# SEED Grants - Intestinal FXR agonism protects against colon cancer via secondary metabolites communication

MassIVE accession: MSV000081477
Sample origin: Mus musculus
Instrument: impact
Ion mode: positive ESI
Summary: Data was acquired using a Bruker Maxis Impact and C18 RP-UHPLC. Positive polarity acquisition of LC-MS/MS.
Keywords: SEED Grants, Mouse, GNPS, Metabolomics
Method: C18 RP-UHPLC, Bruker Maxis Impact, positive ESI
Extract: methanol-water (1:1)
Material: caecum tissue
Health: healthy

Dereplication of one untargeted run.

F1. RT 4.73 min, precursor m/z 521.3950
129.102:12(C6H13N2O+)  130.086:13(C6H12NO2+)  147.113:23(C6H15N2O2+)  321.256:14  339.268:20  485.373:100(C30H49N2O3+ (2 H2O lost))  486.377:28  503.383:83(C30H51N2O4+ (H2O lost))  504.388:23  521.394:90(C30H53N2O5+ (precursor))
Interpretation: Lys-DCA, C30H52N2O5, [M+H]+, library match (level 2). SMILES CC(CCC(=O)NC(CCCCN)C(=O)O)C1CCC2C3CCC4CC(O)CCC4(C)C3CC(O)C12C Could also be Lys-CDCA (CC(CCC(=O)NC(CCCCN)C(=O)O)C1CCC2C3C(O)CC4CC(O)CCC4(C)C3CCC12C).

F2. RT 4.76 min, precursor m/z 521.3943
129.103:18  130.084:14  147.113:27(C6H15N2O2+)  321.258:18  339.265:21  485.372:100(C30H49N2O3+ (2 H2O lost))  486.378:35  503.384:68(C30H51N2O4+ (H2O lost))  504.387:23  521.393:74(C30H53N2O5+ (precursor))
Interpretation: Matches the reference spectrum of Lys-DCA. Formula C30H52N2O5, ion [M+H]+, structure CC(CCC(=O)NC(CCCCN)C(=O)O)C1CCC2C3CCC4CC(O)CCC4(C)C3CC(O)C12C. Alternative with the same formula: Lys-CDCA (CC(CCC(=O)NC(CCCCN)C(=O)O)C1CCC2C3C(O)CC4CC(O)CCC4(C)C3CCC12C).

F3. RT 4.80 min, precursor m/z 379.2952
147.080:35(C10H11O+)  161.097:26(C11H13O+)  163.076:23(C10H11O2+)  175.076:28(C11H11O2+)  227.179:21  245.189:44(C17H25O+)  255.172:21  273.185:40  344.258:100(C22H34NO2+ (H2O + NH3 lost))  361.283:53(C22H37N2O2+ (H2O lost))
Interpretation: Tentative composition C22H39N2O3+. Estimated probability 0.54.

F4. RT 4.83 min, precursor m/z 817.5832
129.102:4  159.118:5  337.255:14  338.260:3  355.263:100(C24H35O2+)  356.267:25  361.297:4  373.273:46(C24H37O3+)  374.277:14  389.266:3
Interpretation: The ion is C48H81O10+. Likely class: Steroids and steroid derivatives. Estimated probability 1.00.
Structure candidates for C24H40O5 [2M+H]+, most likely first: 0.30 cholic acid, CC(CCC(=O)O)C1CCC2C3C(O)CC4CC(O)CCC4(C)C3CC(O)C12C; 0.70 something else

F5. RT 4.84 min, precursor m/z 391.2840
121.101:22(C9H13+)  133.100:47(C10H13+)  135.115:40  147.116:23(C11H15+)  159.118:47  173.131:33  177.128:22(C12H17O+)  185.130:23  337.253:31(C24H33O+ (3 H2O lost))  355.262:100(C24H35O2+ (2 H2O lost))
Interpretation: The ion is C24H39O4+. Likely class: Steroids and steroid derivatives. Estimated probability 1.00.

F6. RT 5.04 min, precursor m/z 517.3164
159.116:37(C12H15+)  161.132:38(C12H17+)  173.133:100(C13H17+)  187.148:57(C14H19+)  219.136:85  231.138:56(C15H19O2+)  233.154:44(C15H21O2+)  235.168:34(C15H23O2+)  407.292:34(C28H39O2+)  453.299:54(C29H41O4+ (CH2O2 + H2O lost))
Interpretation: C30H45O7+; most likely C30H44O7 as [M+H]+. No structure assigned. Estimated probability 0.94.

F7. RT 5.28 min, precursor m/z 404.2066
91.055:5(C7H7+)  93.070:21(C7H9+)  103.056:5  105.070:100(C8H9+)  106.073:5  111.044:9(C6H7O2+)  121.065:70(C8H9O+)  122.068:5  129.055:6(C6H9O3+)  147.066:7(C6H11O4+)
Interpretation: C22H30NO6+; most likely C22H26O6 as [M+NH4]+. No structure assigned. Estimated probability 0.96.
Structure candidates for C22H26O6 [M+NH4]+, most likely first: 0.47 Cc1ccc(C2OC3COC(c4ccc(C)cc4)OC3C(C(O)CO)O2)cc1; 0.09 Cc1ccc(C2OCC(C(O)C(O)C3COC(c4ccc(C)cc4)O3)O2)cc1; 0.04 Cc1ccccc1C1OC2COC(c3ccccc3C)OC2C(C(O)CO)O1; 0.03 Cc1ccc(C2OCC(C3OC(c4ccc(C)cc4)OC3C(O)CO)O2)cc1; 0.37 something else

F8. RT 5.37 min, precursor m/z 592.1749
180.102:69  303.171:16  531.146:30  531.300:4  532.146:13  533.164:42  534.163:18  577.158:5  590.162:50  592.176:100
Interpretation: No annotation.

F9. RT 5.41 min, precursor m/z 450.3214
135.118:31  159.116:33(C12H15+)  161.133:30(C12H17+)  211.146:40  215.179:31(C16H23+)  229.156:23  321.259:55  339.269:79(C24H35O+)  414.298:100(C26H40NO3+ (2 H2O lost))  415.302:33
Interpretation: Level 2: glycodeoxycholic acid | C26H43NO5 | [M+H]+ | CC(CCC(=O)NCC(=O)O)C1CCC2C3CCC4CC(O)CCC4(C)C3CC(O)C12C. Compound class: Lipids and lipid-like molecules / Steroids and steroid derivatives.

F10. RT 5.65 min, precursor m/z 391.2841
145.101:69(C11H13+)  149.132:21(C11H17+)  199.148:37(C15H19+)  201.162:26  213.164:28(C16H21+)  215.179:28(C16H23+)  309.257:100(C23H33+ (CH6O4 lost))  310.260:27  337.252:24(C24H33O+ (3 H2O lost))  355.263:51(C24H35O2+ (2 H2O lost))
Interpretation: [M+H]+, C24H38O4, C12(C)CCC(O)CC1CCC1C2CC(=O)C2(C)C(C(C)CCC(=O)O)CCC12, 12-Ketolithocholic acid [level 2]. Belongs to Lipids and lipid-like molecules / Steroids and steroid derivatives.

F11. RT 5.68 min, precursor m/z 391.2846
145.101:60(C11H13+)  147.117:18(C11H15+)  199.148:28(C15H19+)  213.164:28(C16H21+)  215.176:19  227.179:18(C17H23+)  309.257:100(C23H33+ (CH6O4 lost))  310.263:17  337.252:19(C24H33O+ (3 H2O lost))  355.263:43(C24H35O2+ (2 H2O lost))
Interpretation: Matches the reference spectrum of 12-Ketolithocholic acid. Formula C24H38O4, ion [M+H]+, structure CC(CCC(=O)O)C1CCC2C3CCC4CC(O)CCC4(C)C3CC(=O)C12C. Class: Lipids and lipid-like molecules / Steroids and steroid derivatives.

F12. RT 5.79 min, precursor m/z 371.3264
81.072:7  84.081:63(C5H10N+)  119.049:6(C8H7O+)  121.101:6(C9H13+)  129.103:40  130.086:100(C6H12NO2+)  131.090:11  147.112:31(C6H15N2O2+)  242.250:10  371.325:24(C21H43N2O3+ (precursor))
Interpretation: The ion is C21H43N2O3+. Likely class: Carboxylic acids and derivatives. Estimated probability 1.00.

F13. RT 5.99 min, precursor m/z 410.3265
135.116:14(C10H15+)  149.131:17(C11H17+)  161.132:11(C12H17+)  195.137:10(C12H19O2+)  215.179:15(C16H23+)  221.154:13(C14H21O2+)  243.210:13  247.170:18  357.277:100(C24H37O2+ (2 H2O + NH3 lost))  358.281:25
Interpretation: Tentative: Deoxycholic acid (C24H40O4, [M+NH4]+), CC(CCC(=O)O)C1CCC2C3CCC4CC(O)CCC4(C)C3CC(O)C12C, or a close isomer. The spectrum does not separate it from ChenoDeoxyCholic acid (CC(CCC(=O)O)C1CCC2C3C(O)CC4CC(O)CCC4(C)C3CCC12C). (Lipids and lipid-like molecules / Steroids and steroid derivatives)

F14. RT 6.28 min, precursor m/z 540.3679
120.080:41(C8H10N+)  166.086:100(C9H12NO2+)  211.148:14(C16H19+)  215.179:17(C16H23+)  229.158:13(C16H21O+)  321.256:36(C24H33+)  339.267:64(C24H35O+)  340.272:12  504.345:56(C33H46NO3+ (2 H2O lost))  505.351:16
Interpretation: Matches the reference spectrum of Phe-DCA. Formula C33H49NO5, ion [M+H]+, structure CC(CCC(=O)NC(Cc1ccccc1)C(=O)O)C1CCC2C3CCC4CC(O)CCC4(C)C3CC(O)C12C. The isomer Phenylalanine conjugated chenodeoxycholic acid (CC(CCC(=O)NC(Cc1ccccc1)C(=O)O)C1CCC2C3C(O)CC4CC(O)CCC4(C)C3CCC12C) fits about as well.

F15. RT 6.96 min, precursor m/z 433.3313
147.117:15(C11H15+)  159.118:12  161.133:24(C12H17+)  173.133:8(C13H17+)  255.210:100(C19H27+)  256.214:12  273.221:76(C19H29O+)  274.223:14  357.275:8  415.323:11
Interpretation: C27H45O4+; most likely C27H44O4 as [M+H]+. No structure assigned. Estimated probability 0.95.

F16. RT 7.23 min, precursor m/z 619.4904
321.240:100(C18H34NaO3+)  322.243:19  323.246:2  477.988:3  540.008:7  558.016:3
Interpretation: The ion is C36H68NaO6+. Estimated probability 0.90.

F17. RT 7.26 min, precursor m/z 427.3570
121.102:86(C9H13+)  133.100:69(C10H13+)  161.132:65(C12H17+)  175.148:64(C13H19+)  177.163:100(C13H21+)  189.164:76(C14H21+)  201.164:71(C15H21+)  203.180:71(C15H23+)  215.179:49(C16H23+)  409.344:54
Interpretation: The ion is C29H47O2+. Estimated probability 1.00.

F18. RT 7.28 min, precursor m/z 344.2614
95.086:8(C7H11+)  116.052:5(C5H10NS+)  144.084:4  240.268:100(C16H34N+)  241.271:15  298.255:34(C18H36NS+ (CH2O2 lost))  299.257:10  327.237:7  328.233:4  344.261:34(C19H38NO2S+ (precursor))
Interpretation: C19H38NO2S+; most likely C19H37NO2S as [M+H]+. No structure assigned. Likely class: Carboxylic acids and derivatives. Estimated probability 0.96.
Structure candidates for C19H37NO2S [M+H]+, most likely first: 0.21 CCCCCCCCCCCCCCCC1NC(C(=O)O)CS1 (in silico); 0.79 something else

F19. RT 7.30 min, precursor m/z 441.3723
95.087:62  133.101:66(C10H13+)  149.132:58(C11H17+)  161.132:84(C12H17+)  163.147:100(C12H19+)  175.148:67(C13H19+)  189.163:62(C14H21+)  203.179:98(C15H23+)  215.181:80  229.196:75(C17H25+)
Interpretation: The ion is C30H49O2+. Likely class: Prenol lipids. Estimated probability 1.00.

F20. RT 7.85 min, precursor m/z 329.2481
105.070:57(C8H9+)  107.085:35(C8H11+)  119.085:47(C9H11+)  131.085:100(C10H11+)  145.102:61(C11H13+)  147.117:54(C11H15+)  159.116:37(C12H15+)  175.149:34(C13H19+)  201.163:36  329.245:35(C22H33O2+ (precursor))
Interpretation: The ion is C22H33O2+. Estimated probability 1.00.

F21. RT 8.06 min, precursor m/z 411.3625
109.102:71(C8H13+)  121.102:54(C9H13+)  133.102:47(C10H13+)  147.117:60(C11H15+)  161.133:85(C12H17+)  175.149:88(C13H19+)  189.164:70(C14H21+)  191.179:51(C14H23+)  203.179:100(C15H23+)  217.196:50(C16H25+)
Interpretation: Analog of Soyaspongenol C (CC1(C)C=CC2(C)CCC3(C)C(=CCC4C5(C)CCC(O)C(C)(CO)C5CCC43C)C2C1); mass difference -30.0106, -CH2O. (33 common, 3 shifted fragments) Formula C29H46O, [M+H]+. Treat the relationship as a lead only.

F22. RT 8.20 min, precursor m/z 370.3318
86.097:63(C5H12N+)  93.066:12  109.102:25(C8H13+)  132.103:76  174.989:19  189.007:12  268.299:100(C18H38N+)  269.309:11  326.288:38  355.270:10
Interpretation: The ion is C22H44NO3+. Estimated probability 0.94.

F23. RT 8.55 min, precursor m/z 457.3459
140.108:11  172.079:22(C8H14NOS+)  240.269:27(C16H34N+)  281.228:8  298.256:100(C18H36NS+)  299.261:22  300.253:6(C17H34NO3+)  308.330:7(C21H42N+)  354.336:14(C22H44NO2+)  457.346:21(C25H49N2O3S+ (precursor))
Interpretation: C25H49N2O3S+; most likely C25H48N2O3S as [M+H]+. No structure assigned. Likely class: Carboxylic acids and derivatives. Estimated probability 0.96.

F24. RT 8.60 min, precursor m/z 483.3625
172.079:11(C8H14NOS+)  266.287:25  290.287:9  307.240:7(C15H35N2O2S+)  324.271:100(C20H38NS+)  325.274:24  326.268:9(C19H36NO3+)  334.357:8  380.359:16  483.362:33(C27H51N2O3S+ (precursor))
Interpretation: C27H51N2O3S+; most likely C27H50N2O3S as [M+H]+. No structure assigned. Likely class: Carboxylic acids and derivatives. Estimated probability 0.91.

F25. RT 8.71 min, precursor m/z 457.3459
116.054:8(C5H10NS+)  140.106:6(C8H14NO+)  172.079:16(C8H14NOS+)  240.268:27(C16H34N+)  264.269:5(C18H34N+)  281.229:8(C18H33S+)  298.256:100(C18H36NS+)  299.260:21  354.337:14(C22H44NO2+)  457.345:21(C25H49N2O3S+ (precursor))
Interpretation: C25H49N2O3S+; most likely C25H48N2O3S as [M+H]+. No structure assigned. Likely class: Carboxylic acids and derivatives. Estimated probability 0.97.

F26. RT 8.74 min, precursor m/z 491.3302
120.080:41(C8H10N+)  174.093:9  206.064:10(C11H12NOS+)  240.266:22  281.233:11  298.257:100(C18H36NS+)  299.258:34  342.314:9(C24H40N+)  388.324:14  491.324:14
Interpretation: C28H47N2O3S+; most likely C28H46N2O3S as [M+H]+. No structure assigned. Likely class: Carboxylic acids and derivatives. Estimated probability 0.96.
Structure candidates for C28H46N2O3S [M+H]+, most likely first: 0.19 CCCCCCCCCCCCCCCC1NC(C(=O)NC(Cc2ccccc2)C(=O)O)CS1 (in silico); 0.81 something else

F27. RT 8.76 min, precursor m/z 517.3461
116.053:8(C5H10NS+)  120.081:22(C8H10N+)  166.085:12(C9H12NO2+)  206.063:16(C11H12NOS+)  266.284:21(C18H36N+)  307.246:9(C20H35S+)  324.272:100(C20H38NS+)  325.275:22  414.336:19(C27H44NO2+)  517.345:34(C30H49N2O3S+ (precursor))
Interpretation: C30H49N2O3S+; most likely C30H48N2O3S as [M+H]+. No structure assigned. Likely class: Carboxylic acids and derivatives. Estimated probability 0.94.
Structure candidates for C30H48N2O3S [M+H]+, most likely first: 0.16 CCCCCC=CCC=CCCCCCCCCNC(CS)C(=O)NC(Cc1ccccc1)C(=O)O (in silico); 0.05 O=C(O)C(Cc1ccccc1)NC(=O)C1CSC2(CCCCCCCCCCCCCCCCC2)N1 (in silico); 0.79 something else

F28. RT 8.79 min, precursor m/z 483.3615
140.108:6(C8H14NO+)  172.080:13(C8H14NOS+)  266.284:25(C18H36N+)  307.245:6(C20H35S+)  324.271:100(C20H38NS+)  325.275:24  334.348:7(C23H44N+)  380.352:19(C24H46NO2+)  437.357:7(C26H49N2OS+ (CH2O2 lost))  483.361:31(C27H51N2O3S+ (precursor))
Interpretation: C27H51N2O3S+; most likely C27H50N2O3S as [M+H]+. No structure assigned. Likely class: Carboxylic acids and derivatives. Estimated probability 0.94.

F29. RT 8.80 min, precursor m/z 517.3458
120.081:22(C8H10N+)  166.086:11(C9H12NO2+)  206.063:18(C11H12NOS+)  266.285:23(C18H36N+)  307.245:6(C20H35S+)  324.272:100(C20H38NS+)  325.275:15  368.331:8(C26H42N+)  414.336:21(C27H44NO2+)  517.346:27(C30H49N2O3S+ (precursor))
Interpretation: C30H49N2O3S+; most likely C30H48N2O3S as [M+H]+. No structure assigned. Likely class: Carboxylic acids and derivatives. Estimated probability 0.95.
Structure candidates for C30H48N2O3S [M+H]+, most likely first: 0.16 CCCCCC=CCC=CCCCCCCCCNC(CS)C(=O)NC(Cc1ccccc1)C(=O)O (in silico); 0.05 O=C(O)C(Cc1ccccc1)NC(=O)C1CSC2(CCCCCCCCCCCCCCCCC2)N1 (in silico); 0.79 something else

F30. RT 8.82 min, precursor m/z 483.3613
140.107:7(C8H14NO+)  172.079:18(C8H14NOS+)  266.284:25(C18H36N+)  307.246:7(C20H35S+)  324.272:100(C20H38NS+)  325.275:19  334.346:6(C23H44N+)  380.351:13(C24H46NO2+)  437.356:7(C26H49N2OS+ (CH2O2 lost))  483.360:32(C27H51N2O3S+ (precursor))
Interpretation: C27H51N2O3S+; most likely C27H50N2O3S as [M+H]+. No structure assigned. Likely class: Carboxylic acids and derivatives. Estimated probability 0.94.
